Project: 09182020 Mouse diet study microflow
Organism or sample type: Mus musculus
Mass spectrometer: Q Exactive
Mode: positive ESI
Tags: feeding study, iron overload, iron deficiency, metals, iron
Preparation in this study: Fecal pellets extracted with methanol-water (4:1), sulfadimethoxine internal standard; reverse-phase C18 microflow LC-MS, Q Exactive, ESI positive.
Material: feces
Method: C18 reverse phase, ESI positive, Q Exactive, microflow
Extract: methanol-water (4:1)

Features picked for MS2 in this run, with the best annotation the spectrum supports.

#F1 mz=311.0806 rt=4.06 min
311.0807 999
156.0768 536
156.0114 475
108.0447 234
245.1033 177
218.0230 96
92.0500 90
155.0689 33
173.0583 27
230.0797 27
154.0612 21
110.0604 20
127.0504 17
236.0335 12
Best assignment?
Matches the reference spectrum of Sulfadimethoxine. Formula C12H14N4O4S, ion [M+H]+, structure COc1cc(NS(=O)(=O)c2ccc(N)cc2)nc(OC)n1.
Assigned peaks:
  311.0807 = C12H15N4O4S+ precursor
  245.1033 = C12H13N4O2+ loss of H2O2S
  218.0230 = C6H8N3O4S+ loss of C6H7N
  156.0768 = C6H10N3O2+
  156.0114 = C6H6NO2S+
  154.0612 = C6H8N3O2+
  127.0504 = C5H7N2O2+
  110.0604 = C6H8NO+
  108.0447 = C6H6NO+
  92.0500 = C6H6N+

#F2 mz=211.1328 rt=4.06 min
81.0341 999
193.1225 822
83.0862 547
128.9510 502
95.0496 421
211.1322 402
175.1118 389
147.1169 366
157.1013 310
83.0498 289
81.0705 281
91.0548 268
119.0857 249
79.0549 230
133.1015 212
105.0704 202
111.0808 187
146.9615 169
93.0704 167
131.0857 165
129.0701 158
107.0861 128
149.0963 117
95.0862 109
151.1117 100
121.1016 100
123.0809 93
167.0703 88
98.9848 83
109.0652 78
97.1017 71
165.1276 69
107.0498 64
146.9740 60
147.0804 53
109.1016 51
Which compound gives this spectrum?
Ion C12H19O3+, likely [M+H]+ of C12H18O3; structure open.
Assigned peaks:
  211.1322 = C12H19O3+ precursor
  193.1225 = C12H17O2+ loss of H2O
  175.1118 = C12H15O+ loss of 2 H2O
  167.0703 = C9H11O3+ loss of C3H8
  165.1276 = C11H17O+ loss of CH2O2
  157.1013 = C12H13+ loss of 3 H2O
  151.1117 = C10H15O+ loss of C2H4O2
  149.0963 = C10H13O+ loss of C2H6O2
  147.1169 = C11H15+ loss of CH2O2 + H2O
  147.0804 = C10H11O+ loss of C2H8O2
  133.1015 = C10H13+ loss of C2H6O3
  131.0857 = C10H11+ loss of C2H8O3
  129.0701 = C10H9+ loss of C2H10O3
  123.0809 = C8H11O+ loss of C4H8O2
  121.1016 = C9H13+ loss of C3H6O3
  119.0857 = C9H11+ loss of C3H8O3
  111.0808 = C7H11O+
  109.1016 = C8H13+
  109.0652 = C7H9O+
  107.0861 = C8H11+
  107.0498 = C7H7O+
  105.0704 = C8H9+
  97.1017 = C7H13+
  95.0862 = C7H11+
  95.0496 = C6H7O+
  93.0704 = C7H9+
  91.0548 = C7H7+
  83.0862 = C6H11+
  83.0498 = C5H7O+
  81.0705 = C6H9+
  81.0341 = C5H5O+
  79.0549 = C6H7+
Ranked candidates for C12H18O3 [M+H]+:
  2-furan-octanoic acid, O=C(O)CCCCCCCc1ccco1: 29%
  something else: 71%

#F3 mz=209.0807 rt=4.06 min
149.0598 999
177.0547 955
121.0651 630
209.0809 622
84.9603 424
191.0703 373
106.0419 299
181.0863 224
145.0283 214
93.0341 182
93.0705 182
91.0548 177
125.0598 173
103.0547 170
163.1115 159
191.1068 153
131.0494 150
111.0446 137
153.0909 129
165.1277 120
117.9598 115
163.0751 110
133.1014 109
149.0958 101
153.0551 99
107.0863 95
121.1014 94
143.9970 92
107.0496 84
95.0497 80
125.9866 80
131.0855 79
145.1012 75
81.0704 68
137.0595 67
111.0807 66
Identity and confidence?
The ion is C11H13O4+.
Assigned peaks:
  209.0809 = C11H13O4+ precursor
  191.0703 = C11H11O3+ loss of H2O
  181.0863 = C10H13O3+ loss of CO
  177.0547 = C10H9O3+ loss of CH4O
  163.0751 = C10H11O2+ loss of CH2O2
  153.0909 = C9H13O2+ loss of C2O2
  153.0551 = C8H9O3+ loss of C3H4O
  149.0598 = C9H9O2+ loss of C2H4O2
  145.0283 = C9H5O2+ loss of C2H8O2
  137.0595 = C8H9O2+ loss of C3H4O2
  131.0855 = C10H11+ loss of CH2O4
  131.0494 = C9H7O+ loss of C2H6O3
  125.0598 = C7H9O2+ loss of C4H4O2
  121.1014 = C9H13+ loss of C2O4
  121.0651 = C8H9O+ loss of C3H4O3
  111.0807 = C7H11O+ loss of C4H2O3
  111.0446 = C6H7O2+ loss of C5H6O2
  107.0863 = C8H11+
  107.0496 = C7H7O+
  106.0419 = C7H6O+•
  103.0547 = C8H7+
  95.0497 = C6H7O+
  93.0705 = C7H9+
  93.0341 = C6H5O+
  91.0548 = C7H7+
  81.0704 = C6H9+

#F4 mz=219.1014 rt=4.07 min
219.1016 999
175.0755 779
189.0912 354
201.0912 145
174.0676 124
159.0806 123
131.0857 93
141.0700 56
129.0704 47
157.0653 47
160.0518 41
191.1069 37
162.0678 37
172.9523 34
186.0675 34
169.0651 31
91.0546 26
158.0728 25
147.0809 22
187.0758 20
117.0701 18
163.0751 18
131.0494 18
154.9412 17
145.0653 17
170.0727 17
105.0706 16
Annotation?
The ion is C13H15O3+.
Assigned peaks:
  219.1016 = C13H15O3+ precursor
  201.0912 = C13H13O2+ loss of H2O
  191.1069 = C12H15O2+ loss of CO
  189.0912 = C12H13O2+ loss of CH2O
  175.0755 = C11H11O2+ loss of C2H4O
  174.0676 = C11H10O2+•
  159.0806 = C11H11O+ loss of C2H4O2
  157.0653 = C11H9O+ loss of C2H6O2
  141.0700 = C11H9+ loss of C2H6O3
  131.0857 = C10H11+ loss of C3H4O3
  129.0704 = C10H9+ loss of C3H6O3

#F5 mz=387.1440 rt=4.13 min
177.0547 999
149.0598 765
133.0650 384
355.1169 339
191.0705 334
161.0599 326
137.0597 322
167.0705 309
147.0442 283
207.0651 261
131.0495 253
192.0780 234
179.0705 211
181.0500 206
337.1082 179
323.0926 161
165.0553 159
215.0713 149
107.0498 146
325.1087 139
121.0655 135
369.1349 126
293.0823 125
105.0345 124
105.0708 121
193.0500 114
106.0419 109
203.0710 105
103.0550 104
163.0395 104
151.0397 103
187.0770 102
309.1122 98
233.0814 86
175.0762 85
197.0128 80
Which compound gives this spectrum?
The ion is C21H23O7+.
Assigned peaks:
  369.1349 = C21H21O6+ loss of H2O
  337.1082 = C20H17O5+ loss of CH6O2
  325.1087 = C19H17O5+ loss of C2H6O2
  323.0926 = C19H15O5+ loss of C2H8O2
  309.1122 = C19H17O4+ loss of C2H6O3
  293.0823 = C18H13O4+ loss of C3H10O3
  233.0814 = C13H13O4+
  215.0713 = C13H11O3+
  207.0651 = C11H11O4+
  203.0710 = C12H11O3+
  193.0500 = C10H9O4+
  192.0780 = C11H12O3+•
  191.0705 = C11H11O3+
  181.0500 = C9H9O4+
  179.0705 = C10H11O3+
  177.0547 = C10H9O3+
  175.0762 = C11H11O2+
  167.0705 = C9H11O3+
  165.0553 = C9H9O3+
  163.0395 = C9H7O3+
  161.0599 = C10H9O2+
  151.0397 = C8H7O3+
  149.0598 = C9H9O2+
  147.0442 = C9H7O2+
  137.0597 = C8H9O2+
  133.0650 = C9H9O+
  131.0495 = C9H7O+
  121.0655 = C8H9O+
  107.0498 = C7H7O+
  106.0419 = C7H6O+•
  105.0708 = C8H9+
  105.0345 = C7H5O+
  103.0550 = C8H7+
Ranked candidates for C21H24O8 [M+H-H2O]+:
  COc1cc(C=CC=O)ccc1OC(CO)C(O)c1cc(OC)c(O)c(OC)c1: 16%
  Nitidanin, COc1cc(C2Oc3cc(C=CCO)cc(OC)c3OC2CO)cc(OC)c1O: 14%
  something else: 70%

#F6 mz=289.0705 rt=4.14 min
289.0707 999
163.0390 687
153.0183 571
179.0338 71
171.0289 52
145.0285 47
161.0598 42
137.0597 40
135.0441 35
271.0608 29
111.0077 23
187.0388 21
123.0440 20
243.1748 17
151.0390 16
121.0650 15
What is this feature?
The ion is C15H13O6+. Likely class: Linear 1,3-diarylpropanoids.
Assigned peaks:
  289.0707 = C15H13O6+ precursor
  271.0608 = C15H11O5+ loss of H2O
  179.0338 = C9H7O4+
  171.0289 = C7H7O5+
  163.0390 = C9H7O3+
  161.0598 = C10H9O2+
  153.0183 = C7H5O4+
  145.0285 = C9H5O2+
  137.0597 = C8H9O2+
  135.0441 = C8H7O2+

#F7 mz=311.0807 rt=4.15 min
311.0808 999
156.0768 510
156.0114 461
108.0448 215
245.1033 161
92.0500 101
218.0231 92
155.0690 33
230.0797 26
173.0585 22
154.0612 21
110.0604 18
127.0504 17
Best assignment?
Neutral formula C12H14N4O4S ([M+H]+); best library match Sulfadimethoxine, SMILES COc1cc(NS(=O)(=O)c2ccc(N)cc2)nc(OC)n1.
Assigned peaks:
  311.0808 = C12H15N4O4S+ precursor
  245.1033 = C12H13N4O2+ loss of H2O2S
  218.0231 = C6H8N3O4S+ loss of C6H7N
  156.0768 = C6H10N3O2+
  156.0114 = C6H6NO2S+
  154.0612 = C6H8N3O2+
  127.0504 = C5H7N2O2+
  110.0604 = C6H8NO+
  108.0448 = C6H6NO+
  92.0500 = C6H6N+

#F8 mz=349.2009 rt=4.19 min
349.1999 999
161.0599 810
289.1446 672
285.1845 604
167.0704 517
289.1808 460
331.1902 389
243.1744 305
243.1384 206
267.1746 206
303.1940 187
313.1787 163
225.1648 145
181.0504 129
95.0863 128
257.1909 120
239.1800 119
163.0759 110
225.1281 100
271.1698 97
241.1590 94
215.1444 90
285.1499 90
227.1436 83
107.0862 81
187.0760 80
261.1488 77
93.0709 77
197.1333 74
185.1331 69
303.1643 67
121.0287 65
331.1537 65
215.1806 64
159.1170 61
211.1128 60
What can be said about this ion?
Ion C20H29O5+, likely [M+H]+ of C20H28O5; structure open.
Assigned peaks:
  349.1999 = C20H29O5+ precursor
  331.1902 = C20H27O4+ loss of H2O
  289.1808 = C18H25O3+ loss of C2H4O2
  289.1446 = C17H21O4+ loss of C3H8O
  285.1499 = C18H21O3+ loss of C2H8O2
  271.1698 = C18H23O2+ loss of C2H6O3
  267.1746 = C19H23O+ loss of CH6O4
  261.1488 = C16H21O3+ loss of C4H8O2
  257.1909 = C18H25O+ loss of C2H4O4
  243.1744 = C17H23O+
  243.1384 = C16H19O2+
  241.1590 = C17H21O+
  239.1800 = C18H23+
  227.1436 = C16H19O+
  225.1648 = C17H21+
  215.1806 = C16H23+
  215.1444 = C15H19O+
  197.1333 = C15H17+
  187.0760 = C12H11O2+
  185.1331 = C14H17+
  181.0504 = C9H9O4+
  167.0704 = C9H11O3+
  163.0759 = C10H11O2+
  161.0599 = C10H9O2+
  159.1170 = C12H15+
  121.0287 = C7H5O2+
  107.0862 = C8H11+
  95.0863 = C7H11+
  93.0709 = C7H9+

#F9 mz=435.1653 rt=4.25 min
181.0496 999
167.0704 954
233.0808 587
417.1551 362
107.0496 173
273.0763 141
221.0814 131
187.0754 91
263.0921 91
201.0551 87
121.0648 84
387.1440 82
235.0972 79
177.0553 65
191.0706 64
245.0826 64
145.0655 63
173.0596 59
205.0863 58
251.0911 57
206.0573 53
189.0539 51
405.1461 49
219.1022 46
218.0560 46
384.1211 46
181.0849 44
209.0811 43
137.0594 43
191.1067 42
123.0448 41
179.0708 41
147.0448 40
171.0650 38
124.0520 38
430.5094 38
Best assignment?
Ion C22H27O9+, likely [M+H]+ of C22H26O9; structure open. Likely class: Furanoid lignans.
Assigned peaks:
  417.1551 = C22H25O8+ loss of H2O
  387.1440 = C21H23O7+ loss of CH4O2
  273.0763 = C15H13O5+
  263.0921 = C14H15O5+
  251.0911 = C13H15O5+
  235.0972 = C13H15O4+
  233.0808 = C13H13O4+
  221.0814 = C12H13O4+
  219.1022 = C13H15O3+
  209.0811 = C11H13O4+
  205.0863 = C12H13O3+
  201.0551 = C12H9O3+
  191.1067 = C12H15O2+
  191.0706 = C11H11O3+
  187.0754 = C12H11O2+
  181.0496 = C9H9O4+
  179.0708 = C10H11O3+
  177.0553 = C10H9O3+
  173.0596 = C11H9O2+
  167.0704 = C9H11O3+
  147.0448 = C9H7O2+
  145.0655 = C10H9O+
  137.0594 = C8H9O2+
  123.0448 = C7H7O2+
  121.0648 = C8H9O+
  107.0496 = C7H7O+
Ranked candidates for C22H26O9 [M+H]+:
  Ciwujiatone, COc1cc(C(=O)C2COC(c3cc(OC)c(O)c(OC)c3)C2CO)cc(OC)c1O: 45%
  COc1cc(C2OCC3C2COC3(O)c2cc(OC)c(O)c(OC)c2)cc(OC)c1O (in silico): 3%
  something else: 52%

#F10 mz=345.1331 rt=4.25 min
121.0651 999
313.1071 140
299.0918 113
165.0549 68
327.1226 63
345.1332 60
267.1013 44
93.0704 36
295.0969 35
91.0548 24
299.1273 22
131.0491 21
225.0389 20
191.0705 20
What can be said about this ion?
Ion C19H21O6+, likely [M+H]+ of C19H20O6; structure open.
Assigned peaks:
  345.1332 = C19H21O6+ precursor
  327.1226 = C19H19O5+ loss of H2O
  313.1071 = C18H17O5+ loss of CH4O
  299.0918 = C17H15O5+ loss of C2H6O
  267.1013 = C17H15O3+ loss of C2H6O3
  165.0549 = C9H9O3+
  121.0651 = C8H9O+

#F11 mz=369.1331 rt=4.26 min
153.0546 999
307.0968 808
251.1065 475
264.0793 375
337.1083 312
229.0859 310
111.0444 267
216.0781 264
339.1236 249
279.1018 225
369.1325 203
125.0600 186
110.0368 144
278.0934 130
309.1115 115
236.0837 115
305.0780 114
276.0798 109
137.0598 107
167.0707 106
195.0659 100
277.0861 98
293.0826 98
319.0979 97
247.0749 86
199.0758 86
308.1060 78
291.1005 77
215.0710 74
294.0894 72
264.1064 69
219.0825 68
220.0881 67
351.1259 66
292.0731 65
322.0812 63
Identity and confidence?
Ion C21H21O6+, likely [M+H]+ of C21H20O6; structure open.
Assigned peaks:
  369.1325 = C21H21O6+ precursor
  339.1236 = C20H19O5+ loss of CH2O
  337.1083 = C20H17O5+ loss of CH4O
  319.0979 = C20H15O4+ loss of CH6O2
  307.0968 = C19H15O4+ loss of C2H6O2
  279.1018 = C18H15O3+ loss of C3H6O3
  278.0934 = C18H14O3+•
  277.0861 = C18H13O3+ loss of C3H8O3
  264.0793 = C17H12O3+•
  251.1065 = C17H15O2+
  236.0837 = C16H12O2+•
  229.0859 = C14H13O3+
  216.0781 = C13H12O3+•
  215.0710 = C13H11O3+
  199.0758 = C13H11O2+
  195.0659 = C10H11O4+
  167.0707 = C9H11O3+
  153.0546 = C8H9O3+
  137.0598 = C8H9O2+
  125.0600 = C7H9O2+
  111.0444 = C6H7O2+
  110.0368 = C6H6O2+•

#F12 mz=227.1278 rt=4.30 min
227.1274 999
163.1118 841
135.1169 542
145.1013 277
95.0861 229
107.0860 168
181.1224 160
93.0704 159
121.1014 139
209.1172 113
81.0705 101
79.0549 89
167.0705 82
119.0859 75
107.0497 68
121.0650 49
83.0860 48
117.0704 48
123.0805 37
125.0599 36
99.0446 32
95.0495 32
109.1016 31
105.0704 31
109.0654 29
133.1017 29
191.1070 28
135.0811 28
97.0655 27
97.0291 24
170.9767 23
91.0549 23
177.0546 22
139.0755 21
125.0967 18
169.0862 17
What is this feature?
Ion C12H19O4+, likely [M+H]+ of C12H18O4; structure open.
Assigned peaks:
  227.1274 = C12H19O4+ precursor
  209.1172 = C12H17O3+ loss of H2O
  181.1224 = C11H17O2+ loss of CH2O2
  167.0705 = C9H11O3+ loss of C3H8O
  163.1118 = C11H15O+ loss of CH2O2 + H2O
  145.1013 = C11H13+ loss of CH6O4
  135.1169 = C10H15+ loss of C2H4O4
  125.0599 = C7H9O2+
  123.0805 = C8H11O+
  121.1014 = C9H13+
  121.0650 = C8H9O+
  119.0859 = C9H11+
  117.0704 = C9H9+
  107.0860 = C8H11+
  107.0497 = C7H7O+
  95.0861 = C7H11+
  93.0704 = C7H9+
  83.0860 = C6H11+
  81.0705 = C6H9+
  79.0549 = C6H7+
